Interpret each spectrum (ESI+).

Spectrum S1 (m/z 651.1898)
183.1076:20 220.0308:19 249.1146:23 283.1457:33 321.1315:19 323.1410:44 337.1683:28 339.1427:25 339.1761:27 351.1812:40[C19H27O6+] 353.1585:35 353.1952:46 365.0861:42 365.1518:21 367.1683:24 383.2066:19 389.1176:54[C18H22NaO8+] 407.1659:28 505.1320:999 506.1341:291 507.1386:39 651.1863:282[C28H36NaO16+ precursor]
ID: Ion C28H36NaO16+, likely [M+Na]+ of C28H36O16; structure open. Likely class: Tannins. Elutes at 3.8 min.
Candidates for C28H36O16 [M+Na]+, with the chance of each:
- COc1cc(OC2OC(COC(=O)c3cc(OC)c(OC4OC(C)C(O)C(O)C4O)c(OC)c3)C(O)C(O)C2O)ccc1O 0.08
- COc1cc(OC2OC(COC(=O)c3cc(OC)c(O)c(OC)c3)C(O)C(O)C2O)ccc1OC1OC(C)C(O)C(O)C1O (in silico) 0.05
- COc1cc(O)ccc1OC1OC(COC(=O)c2cc(OC)c(OC3OC(C)C(O)C(O)C3O)c(OC)c2)C(O)C(O)C1O (in silico) 0.04
- not listed 0.83

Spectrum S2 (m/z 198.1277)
65.0391:46[C5H5+] 83.0861:44[C6H11+] 91.0541:999[C7H7+] 92.0564:136 156.1748:291
ID: The ion is C14H16N+. Elutes at 13.1 min.

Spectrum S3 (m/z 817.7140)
86.0959:16 125.0005:40 184.0732:999[C5H15NO4P+] 184.8879:18 185.0754:37 284.8188:18 339.2908:32 340.2848:20 814.5597:30 815.0775:18 815.5594:162 816.0603:216 817.7028:23
ID: [M+H]+ of SM 42:0;O2, C47H97N2O6P (rule-based lipid annotation). Elutes at 10.3 min.

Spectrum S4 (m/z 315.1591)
107.0486:136[C7H7O+] 131.0483:152[C9H7O+] 132.0555:140[C9H8O+•] 133.0641:309[C9H9O+] 151.0392:389[C8H7O3+] 195.0792:161[C14H11O+] 197.0589:166[C13H9O2+] 199.0752:415[C13H11O2+] 209.0947:163[C15H13O+] 211.0757:999[C14H11O2+] 212.0788:124 213.0889:192[C14H13O2+] 219.0806:275[C16H11O+] 220.0836:110 223.0740:481 224.0814:120[C15H12O2+•] 225.0914:400[C15H13O2+] 233.0970:124[C17H13O+] 237.0900:440[C16H13O2+] 238.0961:202 251.1072:130[C17H15O2+] 279.1385:288[C19H19O2+]
ID: The ion is C19H23O4+. Elutes at 4.3 min.

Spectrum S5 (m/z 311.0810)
92.0494:179[C6H6N+] 93.0539:19 108.0441:361[C6H6NO+] 109.0472:34 110.0602:13 124.0494:15 127.0496:36 141.0533:37 154.0603:102[C6H8N3O2+] 155.0685:65 156.0111:374[C6H6NO2S+] 156.0765:999[C6H10N3O2+] 157.0139:19 157.0488:13 157.0790:56 158.0070:18 173.0579:85 218.0229:83[C6H8N3O4S+] 230.0794:45 245.1037:119[C12H13N4O2+] 246.1052:14 311.0804:179[C12H15N4O4S+ precursor]
ID: The ion is C12H15N4O4S+. Likely class: Benzene and substituted derivatives. Elutes at 4.4 min.

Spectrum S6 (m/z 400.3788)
95.0833:25 140.0652:22 311.2949:999[C20H39O2+] 312.2977:187 313.3049:22 400.3773:50[C24H50NO3+ precursor]
ID: The ion is C24H50NO3+. Elutes at 8.3 min.
Candidates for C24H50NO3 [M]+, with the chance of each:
- 2-hydroxyethyl-dimethyl-(2-octadecanoyloxyethyl)azanium, CCCCCCCCCCCCCCCCCC(=O)OCC[N+](C)(C)CCO 0.46
- not listed 0.54

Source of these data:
Organism or sample type: Homo sapiens
Mass spectrometer: maXis
Study design: Human fecal samples analysed by untargeted LC-MS metabolomics.
Preparation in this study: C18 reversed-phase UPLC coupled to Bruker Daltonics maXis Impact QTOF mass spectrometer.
Sample: material: feces; method: C18 reversed-phase UPLC, Bruker maXis Impact QTOF
Dataset: ONR - Human- QTOF
Accession: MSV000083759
